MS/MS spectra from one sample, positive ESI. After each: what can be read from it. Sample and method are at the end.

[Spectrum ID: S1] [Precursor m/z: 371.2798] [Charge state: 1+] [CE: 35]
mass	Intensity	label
286.217	999	C19H28NO+ loss of C3H7N3
354.254	622	C22H32N3O+ loss of NH3
312.232	233	C21H30NO+ loss of CH5N3
337.228	110
325.228	99	C21H29N2O+ loss of CH6N2
329.258	77	C21H33N2O+ loss of CH2N2
270.222	55	C19H28N+ loss of C3H7N3O
204.113	46	C11H14N3O+ loss of C11H21N
148.076	45	C9H10NO+
$$$$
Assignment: Tentative composition C22H35N4O+. Confidence 0.69. RT = 3877 s

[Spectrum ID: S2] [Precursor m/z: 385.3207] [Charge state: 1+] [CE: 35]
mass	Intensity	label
326.247	999	C22H32NO+ loss of C3H9N
188.107	158	C12H14NO+ loss of C13H27N
176.107	62	C11H14NO+
284.237	48	C20H30N+ loss of C5H11NO
327.251	46
$$$$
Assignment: Tentative composition C25H41N2O+. Confidence 0.69. RT = 3992 s

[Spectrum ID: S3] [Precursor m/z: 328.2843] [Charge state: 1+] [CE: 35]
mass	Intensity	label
310.274	999	C19H36NO2+ loss of H2O
309.262	223
227.183	97
292.263	92	C19H34NO+ loss of 2 H2O
164.973	52
326.719	51
307.197	49
255.782	48
255.716	42
$$$$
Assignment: The ion is C19H38NO3+. Confidence 0.96. RT = 4134 s

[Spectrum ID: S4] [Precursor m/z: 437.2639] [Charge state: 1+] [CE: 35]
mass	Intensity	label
419.255	999	C23H35N2O5+ loss of H2O
283.129	50	C13H19N2O5+ loss of C10H18O
$$$$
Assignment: Ion C23H37N2O6+; neutral C23H36N2O6, RDBE 7; structure open. RT = 4174 s

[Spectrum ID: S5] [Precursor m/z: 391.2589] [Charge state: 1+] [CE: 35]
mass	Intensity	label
159.076	999	C6H11N2O3+
374.233	512	C22H32NO4+ loss of NH3
149.023	137	C8H5O3+
142.050	130	C6H8NO3+
279.159	96	C16H23O4+ loss of C6H12N2
130.050	63	C5H8NO3+
245.190	58	C17H25O+ loss of C5H10N2O3
373.248	54	C22H33N2O3+ loss of H2O
$$$$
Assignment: Tentative composition C22H35N2O4+. Confidence 0.69. RT = 4227 s

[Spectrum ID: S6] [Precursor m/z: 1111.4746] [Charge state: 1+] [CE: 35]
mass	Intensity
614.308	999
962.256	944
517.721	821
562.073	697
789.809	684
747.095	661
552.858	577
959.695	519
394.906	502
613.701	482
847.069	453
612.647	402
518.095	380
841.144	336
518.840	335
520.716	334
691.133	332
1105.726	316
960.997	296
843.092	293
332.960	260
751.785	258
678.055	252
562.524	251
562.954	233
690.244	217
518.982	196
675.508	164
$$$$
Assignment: Not annotated. RT = 4230 s

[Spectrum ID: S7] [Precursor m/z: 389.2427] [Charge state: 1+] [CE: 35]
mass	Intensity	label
159.076	999	C6H11N2O3+
184.060	258	C8H10NO4+
142.050	141	C6H8NO3+
372.217	69	C22H30NO4+ loss of NH3
130.050	62	C5H8NO3+
$$$$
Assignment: Formula only (level 4): C22H32N2O4, [M+H]+. RT = 4271 s

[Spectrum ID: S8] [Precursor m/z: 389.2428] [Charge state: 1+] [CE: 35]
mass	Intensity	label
160.060	999	C6H10NO4+
142.050	97	C6H8NO3+
184.060	76	C8H10NO4+
373.220	50
161.064	50
372.218	40	C22H30NO4+ loss of NH3
$$$$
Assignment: Formula C22H32N2O4 ([M+H]+), rings plus double bonds: 8. No structure assigned. RT = 4327 s

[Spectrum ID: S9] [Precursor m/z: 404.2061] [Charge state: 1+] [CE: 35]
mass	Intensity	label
274.180	999	C17H24NO2+ loss of C5H6O4
386.197	818	C22H28NO5+ loss of H2O
211.071	415
387.199	274
375.228	241
275.184	219
234.076	218	C12H12NO4+ loss of C10H18O2
368.186	163	C22H26NO4+ loss of 2 H2O
357.218	152
358.203	150	C21H28NO4+ loss of CH2O2
385.213	131
292.191	112	C17H26NO3+ loss of C5H4O3
276.197	109	C17H26NO2+ loss of C5H4O4
340.190	102	C21H26NO3+ loss of CH2O2 + H2O
369.190	94
376.231	87
342.206	79	C21H28NO3+ loss of CH2O3
235.078	58
300.197	56	C19H26NO2+ loss of C3H4O4
291.098	52
$$$$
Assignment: The ion is C22H30NO6+. Confidence 0.97. RT = 4337 s

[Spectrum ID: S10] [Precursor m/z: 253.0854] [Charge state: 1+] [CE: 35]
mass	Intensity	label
253.085	999	C16H13O3+ (precursor)
151.039	134	C8H7O3+ loss of C8H6
238.062	10
197.096	9	C14H13O+ loss of C2O2
225.091	8	C15H13O2+ loss of CO
179.085	7	C14H11+ loss of C2H2O3
$$$$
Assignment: C16H13O3+; most likely C16H12O3 as [M+H]+. No structure assigned. Confidence 0.96. RT = 4370 s

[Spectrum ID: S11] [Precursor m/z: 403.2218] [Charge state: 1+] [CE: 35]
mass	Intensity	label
386.195	999	C22H28NO5+ loss of NH3
274.180	678	C17H24NO2+ loss of C5H7NO3
211.071	503	C9H11N2O4+ loss of C13H20O
234.076	287	C12H12NO4+ loss of C10H19NO
375.227	264	C21H31N2O4+ loss of CO
368.185	197	C22H26NO4+ loss of H2O + NH3
387.199	139
357.217	129	C21H29N2O3+ loss of CH2O2
385.212	126	C22H29N2O4+ loss of H2O
358.201	112	C21H28NO4+ loss of CH3NO
276.196	80	C17H26NO2+ loss of C5H5NO3
340.191	76	C21H26NO3+ loss of CH5NO2
275.183	69
342.206	69	C21H28NO3+ loss of CH3NO2
292.190	58	C17H26NO3+ loss of C5H5NO2
165.066	57	C8H9N2O2+
282.185	54	C19H24NO+ loss of C3H7NO4
231.138	49	C15H19O2+ loss of C7H12N2O3
246.185	48	C16H24NO+ loss of C6H7NO4
257.153	47	C17H21O2+ loss of C5H10N2O3
367.201	43	C22H27N2O3+ loss of 2 H2O
191.143	42	C13H19O+
$$$$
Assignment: The ion is C22H31N2O5+. Confidence 0.98. RT = 4399 s

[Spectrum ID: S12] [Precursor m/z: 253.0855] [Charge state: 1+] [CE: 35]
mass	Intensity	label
253.085	999	C16H13O3+ (precursor)
151.039	291	C8H7O3+ loss of C8H6
238.062	24
197.096	21	C14H13O+ loss of C2O2
225.091	19	C15H13O2+ loss of CO
179.085	16	C14H11+ loss of C2H2O3
$$$$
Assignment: C16H13O3+; most likely C16H12O3 as [M+H]+. No structure assigned. Confidence 0.95. RT = 4415 s

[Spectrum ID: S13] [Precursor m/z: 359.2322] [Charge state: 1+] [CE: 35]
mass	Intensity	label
300.196	999	C19H26NO2+ loss of C2H5NO
342.206	785	C21H28NO3+ loss of NH3
272.201	382	C18H26NO+ loss of C3H5NO2
341.223	185	C21H29N2O2+ loss of H2O
324.196	118	C21H26NO2+ loss of H2O + NH3
205.097	118	C11H13N2O2+ loss of C10H18O
282.185	85	C19H24NO+ loss of C2H7NO2
276.196	82	C17H26NO2+ loss of C4H5NO
280.206	47	C20H26N+ loss of CH5NO3
193.097	46	C10H13N2O2+ loss of C11H18O
$$$$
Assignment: C21H31N2O3+; most likely C21H30N2O3 as [M+H]+. No structure assigned. Confidence 0.85. RT = 4428 s

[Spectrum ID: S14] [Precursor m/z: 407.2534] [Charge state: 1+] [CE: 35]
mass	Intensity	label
320.222	999	C19H30NO3+ loss of C3H5NO2
345.254	165	C21H33N2O2+ loss of CH2O3
389.244	118	C22H33N2O4+ loss of H2O
363.265	77	C21H35N2O3+ loss of CO2
321.226	71
390.229	59
375.229	52	C21H31N2O4+ loss of CH4O
331.238	49	C20H31N2O2+ loss of C2H4O3
$$$$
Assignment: C22H35N2O5+; most likely C22H34N2O5 as [M+H]+. No structure assigned. Confidence 0.73. RT = 4452 s

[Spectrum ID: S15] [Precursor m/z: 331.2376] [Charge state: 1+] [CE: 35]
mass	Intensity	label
314.212	999	C20H28NO2+ loss of NH3
272.201	429	C18H26NO+ loss of C2H5NO
286.217	118	C19H28NO+ loss of CH3NO
222.186	77	C14H24NO+ loss of C6H7NO
268.300	62
202.086	60	C12H12NO2+ loss of C8H19N
296.200	54	C20H26NO+ loss of H2O + NH3
252.997	47
$$$$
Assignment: The ion is C20H31N2O2+. Confidence 0.91. RT = 4469 s

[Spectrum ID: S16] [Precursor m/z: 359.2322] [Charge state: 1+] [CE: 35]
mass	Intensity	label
300.196	999	C19H26NO2+ loss of C2H5NO
342.207	999	C21H28NO3+ loss of NH3
272.201	650	C18H26NO+ loss of C3H5NO2
359.233	649	C21H31N2O3+ (precursor)
148.076	265	C9H10NO+
205.097	258	C11H13N2O2+ loss of C10H18O
341.223	199	C21H29N2O2+ loss of H2O
282.186	186	C19H24NO+ loss of C2H7NO2
324.196	161	C21H26NO2+ loss of H2O + NH3
343.210	110
193.097	104	C10H13N2O2+ loss of C11H18O
314.212	81	C20H28NO2+ loss of CH3NO
276.196	70	C17H26NO2+ loss of C4H5NO
188.071	69	C11H10NO2+ loss of C10H21NO
172.076	69	C11H10NO+ loss of C10H21NO2
190.086	63	C11H12NO2+ loss of C10H19NO
296.201	59	C20H26NO+ loss of CH5NO2
191.082	50	C10H11N2O2+ loss of C11H20O
288.196	49	C18H26NO2+ loss of C3H5NO
301.200	42
$$$$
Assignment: C21H31N2O3+; most likely C21H30N2O3 as [M+H]+. No structure assigned. Confidence 0.85. RT = 4485 s

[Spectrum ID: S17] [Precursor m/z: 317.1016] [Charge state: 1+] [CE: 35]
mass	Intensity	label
233.044	999	C12H9O5+ loss of C5H8O
231.029	78	C12H7O5+ loss of C5H10O
232.036	75
$$$$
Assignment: The ion is C17H17O6+. Class: Coumarins and derivatives. Confidence 1.00. RT = 4512 s

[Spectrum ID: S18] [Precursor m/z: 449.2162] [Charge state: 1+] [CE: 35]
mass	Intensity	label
431.206	999	C24H31O7+ loss of H2O
399.180	907	C23H27O6+ loss of CH6O2
371.185	358	C22H27O5+ loss of C2H6O3
329.174	314	C20H25O4+ loss of C4H8O4
381.169	270	C23H25O5+ loss of CH8O3
432.209	241
400.183	224
339.159	200	C21H23O4+ loss of C3H10O4
245.153	196	C16H21O2+
287.091	149	C16H15O5+ loss of C8H18O3
353.174	136	C22H25O4+ loss of C2H8O4
372.188	120
389.196	120	C22H29O6+ loss of C2H4O2
331.190	118	C20H27O4+ loss of C4H6O4
327.158	105	C20H23O4+ loss of C4H10O4
335.164	101	C22H23O3+ loss of C2H10O5
413.195	99	C24H29O6+ loss of 2 H2O
306.065	90
311.164	88	C20H23O3+ loss of C4H10O5
341.174	79	C21H25O4+ loss of C3H8O4
363.159	75	C23H23O4+ loss of CH10O4
382.173	73
259.168	72	C17H23O2+ loss of C7H10O6
355.190	67	C22H27O4+ loss of C2H6O4
325.180	62	C21H25O3+ loss of C3H8O5
321.148	59	C21H21O3+ loss of C3H12O5
340.162	58
343.190	57	C21H27O4+ loss of C3H6O4
$$$$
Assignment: C24H33O8+; most likely C24H32O8 as [M+H]+. No structure assigned. Confidence 0.91. RT = 4514 s

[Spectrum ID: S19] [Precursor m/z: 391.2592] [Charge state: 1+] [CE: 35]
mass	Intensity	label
359.232	999	C21H31N2O3+ loss of CH4O
373.248	106	C22H33N2O3+ loss of H2O
342.206	63	C21H28NO3+ loss of CH7NO
374.233	59	C22H32NO4+ loss of NH3
276.196	42	C17H26NO2+ loss of C5H9NO2
$$$$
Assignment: C22H35N2O4+; most likely C22H34N2O4 as [M+H]+. No structure assigned. Confidence 0.92. RT = 4522 s.
Possible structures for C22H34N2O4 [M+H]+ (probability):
- methyl 3,5-bis(7-amino-2-oxoheptyl)benzoate, COC(=O)c1cc(CC(=O)CCCCCN)cc(CC(=O)CCCCCN)c1: 12%
- COC(=O)C1=COC(C)C2CN3CCC4C5CCC(OC)CC5NC4C3CC12: 4%
- other: 84%

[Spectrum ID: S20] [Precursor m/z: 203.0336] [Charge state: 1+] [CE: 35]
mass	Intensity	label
159.044	999	C10H7O2+ loss of CO2
203.034	513	C11H7O4+ (precursor)
147.044	413	C9H7O2+ loss of C2O2
175.039	231	C10H7O3+ loss of CO
131.049	50	C9H7O+ loss of C2O3
$$$$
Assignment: C11H7O4+; most likely C11H6O4 as [M+H]+. No structure assigned. Class: Coumarins and derivatives. Confidence 0.97. RT = 4533 s.
Possible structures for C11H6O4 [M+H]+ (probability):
- Bergaptol, O=c1ccc2c(O)c3ccoc3cc2o1: 10%
- Isobergaptol, O=c1ccc2c(O)cc3occc3c2o1: 9%
- O=c1ccc2cc3c(cc2o1)OC1OC31: 7%
- Heratomol, O=c1ccc2cc(O)c3occc3c2o1: 3%
- other: 71%

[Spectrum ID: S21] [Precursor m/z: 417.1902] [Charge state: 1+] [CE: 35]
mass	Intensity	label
333.096	999	C17H17O7+ loss of C6H12
329.174	632	C20H25O4+ loss of C3H4O3
245.153	570	C16H21O2+ loss of C7H8O5
357.169	420	C21H25O5+ loss of C2H4O2
241.158	353	C17H21O+ loss of C6H8O6
319.081	303	C16H15O7+ loss of C7H14
399.179	250	C23H27O6+ loss of H2O
305.102	246	C16H17O6+ loss of C7H12O
227.143	227	C16H19O+ loss of C7H10O6
311.164	188	C20H23O3+ loss of C3H6O4
281.065	185	C13H13O7+ loss of C10H16
299.164	182	C19H23O3+ loss of C4H6O4
389.195	179	C22H29O6+ loss of CO
259.169	159	C17H23O2+ loss of C6H6O5
293.153	157	C20H21O2+ loss of C3H8O5
283.169	145	C19H23O2+ loss of C4H6O5
263.054	144	C13H11O6+ loss of C10H18O
334.099	141
203.143	134	C14H19O+
301.179	131	C19H25O3+ loss of C4H4O4
269.153	120	C18H21O2+ loss of C5H8O5
281.154	114	C19H21O2+ loss of C4H8O5
295.081	114	C14H15O7+ loss of C9H14
355.190	113	C22H27O4+ loss of CH2O3
213.163	107	C16H21+
271.169	106	C18H23O2+ loss of C5H6O5
321.148	106	C21H21O3+ loss of C2H8O4
347.112	95	C18H19O7+ loss of C5H10
$$$$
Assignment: The ion is C23H29O7+. Confidence 0.99. RT = 4573 s

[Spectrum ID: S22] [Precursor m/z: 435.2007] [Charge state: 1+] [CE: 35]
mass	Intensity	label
309.097	999	C15H17O7+ loss of C8H14O
417.191	165	C23H29O7+ loss of H2O
293.065	146	C14H13O7+ loss of C9H18O
339.159	141	C21H23O4+ loss of C2H8O4
347.185	140	C20H27O5+ loss of C3H4O3
259.169	125	C17H23O2+ loss of C6H8O6
245.153	99	C16H21O2+ loss of C7H10O6
375.180	88	C21H27O6+ loss of C2H4O2
205.159	78	C14H21O+
291.087	76	C15H15O6+ loss of C8H16O2
269.066	75	C12H13O7+ loss of C11H18O
389.196	65	C22H29O6+ loss of CH2O2
255.050	56	C11H11O7+ loss of C12H20O
329.174	53	C20H25O4+ loss of C3H6O4
$$$$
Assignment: Tentative composition C23H31O8+. Confidence 0.86. RT = 4574 s

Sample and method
Listed for the study as a whole: Petroselinum crispum, blank sample
Instrument: LTQ-FT (Thermo Fisher Scientific)
This injection: tissue: root; treatment: cultivation shelf grown; organism: Petroselinum crispum; cultivar: Paramount
Dataset: LC-MS analysis of parsley
